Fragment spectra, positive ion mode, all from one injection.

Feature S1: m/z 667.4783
649.4645(24) | 507.3669(32) <C30H51O6+> | 479.3723(23) <C29H51O5+> | 387.2385(49) <C20H35O7+> | 369.2275(44) <C20H33O6+>
245.1394(20) <C12H21O5+> | 227.1283(58) <C12H19O4+> | 189.1124(83) <C9H17O4+> | 125.0962(100) <C8H13O+> | 109.1012(25) <C8H13+>
107.0854(31) <C8H11+> | 97.1013(91) <C7H13+> | 95.0856(42) <C7H11+> | 93.0700(19) <C7H9+> | 89.0600(31)
83.0858(35) <C6H11+> | 81.0701(51) <C6H9+> | 79.0545(24) <C6H7+>
Call: Best ion formula, uncertain: C38H67O9+. Confidence 0.57. Elutes at 429 s.

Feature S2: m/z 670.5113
670.5115(25) <C34H72NO11+ (precursor)> | 301.2737(5) <C18H37O3+> | 257.2480(8) <C16H33O2+> | 227.2007(13) | 177.1123(10) <C8H17O4+>
169.1953(4) <C12H25+> | 133.0860(22) <C6H13O3+> | 117.0911(20) <C6H13O2+> | 115.0755(43) <C6H11O2+> | 111.1170(7) <C8H15+>
101.0598(20) | 99.1169(7) <C7H15+> | 97.1013(10) <C7H13+> | 97.0649(17) | 89.0599(100) <C4H9O2+>
87.0442(17) <C4H7O2+> | 85.1014(50) <C6H13+> | 83.0857(6) <C6H11+>
Call: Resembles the [M+NH4]+ spectrum of Polidocanol (CCCCCCCCCCCCOCCOCCOCCOCCOCCOCCOCCOCCOCCO, m/z 600.4681); the precursor differs by +C4H6O. Formula C34H68O11, [M+NH4]+. The formula is firmer than the structure. Elutes at 425 s.

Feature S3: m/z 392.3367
375.3115(3) | 189.1123(11) <C9H17O4+> | 101.0599(100) <C5H9O2+> | 89.0599(8) | 87.0442(15) <C4H7O2+>
85.1014(5) <C6H13+>
Call: Likely formula C21H42O5 ([M+NH4]+, ion C21H46NO5+). Confidence 0.97. Elutes at 426 s.

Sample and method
Species named by the depositors: Homo sapiens
Mass spectrometer: Q Exactive
Study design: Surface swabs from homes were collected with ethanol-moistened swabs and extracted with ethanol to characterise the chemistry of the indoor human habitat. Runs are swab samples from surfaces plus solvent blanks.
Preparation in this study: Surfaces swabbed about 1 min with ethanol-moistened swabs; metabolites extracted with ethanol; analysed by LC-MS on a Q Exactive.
Material: surface swab
Extract: ethanol
Setting: house
Study: Homechem LCMS data
MassIVE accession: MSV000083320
